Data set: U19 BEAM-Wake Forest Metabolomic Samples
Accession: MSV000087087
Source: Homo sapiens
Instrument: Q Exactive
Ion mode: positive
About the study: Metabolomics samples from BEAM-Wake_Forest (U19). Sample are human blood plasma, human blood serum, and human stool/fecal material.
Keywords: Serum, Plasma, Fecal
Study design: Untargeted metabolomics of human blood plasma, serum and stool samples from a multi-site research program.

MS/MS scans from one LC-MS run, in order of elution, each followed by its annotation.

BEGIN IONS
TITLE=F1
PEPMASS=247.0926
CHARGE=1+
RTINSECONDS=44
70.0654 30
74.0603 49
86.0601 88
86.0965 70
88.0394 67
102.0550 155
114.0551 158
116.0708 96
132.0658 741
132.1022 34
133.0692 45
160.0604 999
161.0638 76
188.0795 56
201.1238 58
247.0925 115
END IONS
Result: Composition C9H15N2O6+; not identified further. Class: Carboxylic acids and derivatives. Confidence 1.00.
Ranked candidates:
  O=C(O)CN(CO)CCN(CC(=O)O)CC(=O)O as [M+H-H2O]+, p=17%
  C=[N+](CCN(CC(=O)O)CC(=O)O)CC(=O)O as [M]+, p=6%
  other, p=77%
Fragment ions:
  m/z 247.0925 C9H15N2O6+ precursor
  m/z 160.0604 C6H10NO4+ (loss of C3H5NO2)
  m/z 132.0658 C5H10NO3+
  m/z 116.0708 C5H10NO2+
  m/z 114.0551 C5H8NO2+
  m/z 102.0550 C4H8NO2+
  m/z 88.0394 C3H6NO2+
  m/z 86.0965 C5H12N+
  m/z 86.0601 C4H8NO+
  m/z 74.0603 C3H8NO+

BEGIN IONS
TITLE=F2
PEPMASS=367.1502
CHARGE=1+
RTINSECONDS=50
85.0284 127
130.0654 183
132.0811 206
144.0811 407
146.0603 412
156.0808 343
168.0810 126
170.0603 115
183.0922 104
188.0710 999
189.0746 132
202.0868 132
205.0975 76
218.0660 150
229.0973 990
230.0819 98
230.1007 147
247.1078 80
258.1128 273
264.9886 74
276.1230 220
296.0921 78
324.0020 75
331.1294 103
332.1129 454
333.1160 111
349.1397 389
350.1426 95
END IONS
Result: C17H22N2O7, [M+H]+: 1-beta-D-Glucopyranosyl-L-tryptophan or an isomer (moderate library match). C1(n2cc(CC(N)C(=O)O)c3ccccc32)OC(CO)C(O)C(O)C1O.
Fragment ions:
  m/z 332.1129 C17H18NO6+ (loss of H2O + NH3)
  m/z 276.1230 C15H18NO4+ (loss of C2H5NO3)
  m/z 258.1128 C15H16NO3+
  m/z 230.0819 C13H12NO3+
  m/z 229.0973 C13H13N2O2+
  m/z 218.0660 C8H12NO6+
  m/z 202.0868 C12H12NO2+
  m/z 188.0710 C11H10NO2+
  m/z 183.0922 C12H11N2+
  m/z 170.0603 C11H8NO+
  m/z 168.0810 C12H10N+
  m/z 156.0808 C11H10N+
  m/z 146.0603 C9H8NO+
  m/z 144.0811 C10H10N+
  m/z 132.0811 C9H10N+
  m/z 130.0654 C9H8N+
  m/z 85.0284 C4H5O2+

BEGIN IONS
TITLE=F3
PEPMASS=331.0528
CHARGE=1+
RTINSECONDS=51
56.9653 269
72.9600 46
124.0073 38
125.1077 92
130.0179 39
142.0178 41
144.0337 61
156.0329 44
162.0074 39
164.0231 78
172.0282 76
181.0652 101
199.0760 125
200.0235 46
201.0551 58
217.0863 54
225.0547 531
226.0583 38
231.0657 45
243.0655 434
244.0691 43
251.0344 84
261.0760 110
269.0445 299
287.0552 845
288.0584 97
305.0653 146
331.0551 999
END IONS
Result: Not annotated.

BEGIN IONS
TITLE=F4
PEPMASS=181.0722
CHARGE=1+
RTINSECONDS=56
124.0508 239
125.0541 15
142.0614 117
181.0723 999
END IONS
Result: Ion C7H9N4O2+, likely [M+H]+ of C7H8N4O2; structure open. Confidence 0.98.
Ranked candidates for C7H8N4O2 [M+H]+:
  Theophylline, Cn1c(=O)c2[nH]cnc2n(C)c1=O, p=44%
  Paraxanthine, Cn1c(O)nc2ncn(C)c2c1=O, p=11%
  Cn1c2ncnc-2c(O)n(C)c1=O, p=7%
  other, p=38%
Fragment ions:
  m/z 181.0723 C7H9N4O2+ precursor
  m/z 142.0614 C5H8N3O2+ (loss of C2HN)
  m/z 124.0508 C5H6N3O+ (loss of C2H3NO)

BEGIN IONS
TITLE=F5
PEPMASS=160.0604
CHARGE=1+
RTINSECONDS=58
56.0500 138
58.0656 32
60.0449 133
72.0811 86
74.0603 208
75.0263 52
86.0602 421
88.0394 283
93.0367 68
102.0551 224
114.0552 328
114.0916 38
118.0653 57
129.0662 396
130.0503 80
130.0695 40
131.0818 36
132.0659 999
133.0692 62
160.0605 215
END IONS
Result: Composition C6H10NO4+; not identified further. Possibly formed in the source. Confidence 0.98.
Fragment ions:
  m/z 160.0605 C6H10NO4+ precursor
  m/z 132.0659 C5H10NO3+ (loss of CO)
  m/z 130.0503 C5H8NO3+ (loss of CH2O)
  m/z 114.0552 C5H8NO2+ (loss of CH2O2)
  m/z 102.0551 C4H8NO2+ (loss of C2H2O2)
  m/z 88.0394 C3H6NO2+ (loss of C3H4O2)
  m/z 86.0602 C4H8NO+ (loss of C2H2O3)
  m/z 74.0603 C3H8NO+ (loss of C3H2O3)
  m/z 72.0811 C4H10N+ (loss of C2O4)
  m/z 60.0449 C2H6NO+
  m/z 56.0500 C3H6N+

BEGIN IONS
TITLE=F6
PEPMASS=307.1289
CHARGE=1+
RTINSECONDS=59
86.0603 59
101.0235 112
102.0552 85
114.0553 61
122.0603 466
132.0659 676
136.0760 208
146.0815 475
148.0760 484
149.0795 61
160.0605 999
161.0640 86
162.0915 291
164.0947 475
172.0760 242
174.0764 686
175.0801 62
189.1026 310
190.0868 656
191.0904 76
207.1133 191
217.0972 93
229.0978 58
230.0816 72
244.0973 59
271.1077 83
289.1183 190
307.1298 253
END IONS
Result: Ion C15H19N2O5+, likely [M+H]+ of C15H18N2O5; structure open. Confidence 0.88.
Fragment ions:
  m/z 307.1298 C15H19N2O5+ precursor
  m/z 289.1183 C15H17N2O4+ (loss of H2O)
  m/z 271.1077 C15H15N2O3+ (loss of 2 H2O)
  m/z 244.0973 C14H14NO3+ (loss of CH5NO2)
  m/z 230.0816 C13H12NO3+ (loss of C2H7NO2)
  m/z 229.0978 C13H13N2O2+ (loss of C2H6O3)
  m/z 217.0972 C12H13N2O2+ (loss of C3H6O3)
  m/z 207.1133 C11H15N2O2+
  m/z 190.0868 C11H12NO2+
  m/z 189.1026 C11H13N2O+
  m/z 174.0764 C7H12NO4+
  m/z 172.0760 C11H10NO+
  m/z 164.0947 C9H12N2O+•
  m/z 162.0915 C10H12NO+
  m/z 160.0605 C6H10NO4+
  m/z 148.0760 C9H10NO+
  m/z 146.0815 C6H12NO3+
  m/z 136.0760 C8H10NO+
  m/z 132.0659 C5H10NO3+
  m/z 122.0603 C7H8NO+
  m/z 114.0553 C5H8NO2+
  m/z 102.0552 C4H8NO2+
  m/z 101.0235 C4H5O3+
  m/z 86.0603 C4H8NO+

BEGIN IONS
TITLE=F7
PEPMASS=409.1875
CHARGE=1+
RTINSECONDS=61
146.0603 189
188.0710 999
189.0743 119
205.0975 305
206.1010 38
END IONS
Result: Composition C22H25N4O4+; not identified further. Class: Indoles and derivatives. Confidence 0.99.
Ranked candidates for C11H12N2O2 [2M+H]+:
  Tryptophan, NC(Cc1c[nH]c2ccccc12)C(=O)O, p=30%
  other, p=70%
Fragment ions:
  m/z 205.0975 C11H13N2O2+
  m/z 188.0710 C11H10NO2+
  m/z 146.0603 C9H8NO+

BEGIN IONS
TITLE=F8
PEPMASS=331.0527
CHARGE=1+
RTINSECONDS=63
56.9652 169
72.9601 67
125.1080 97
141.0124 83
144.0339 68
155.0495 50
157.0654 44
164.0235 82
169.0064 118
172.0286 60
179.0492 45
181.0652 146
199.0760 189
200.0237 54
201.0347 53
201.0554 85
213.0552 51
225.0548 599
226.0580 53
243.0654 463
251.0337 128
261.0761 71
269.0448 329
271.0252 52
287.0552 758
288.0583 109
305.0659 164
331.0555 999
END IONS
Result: Unassigned.
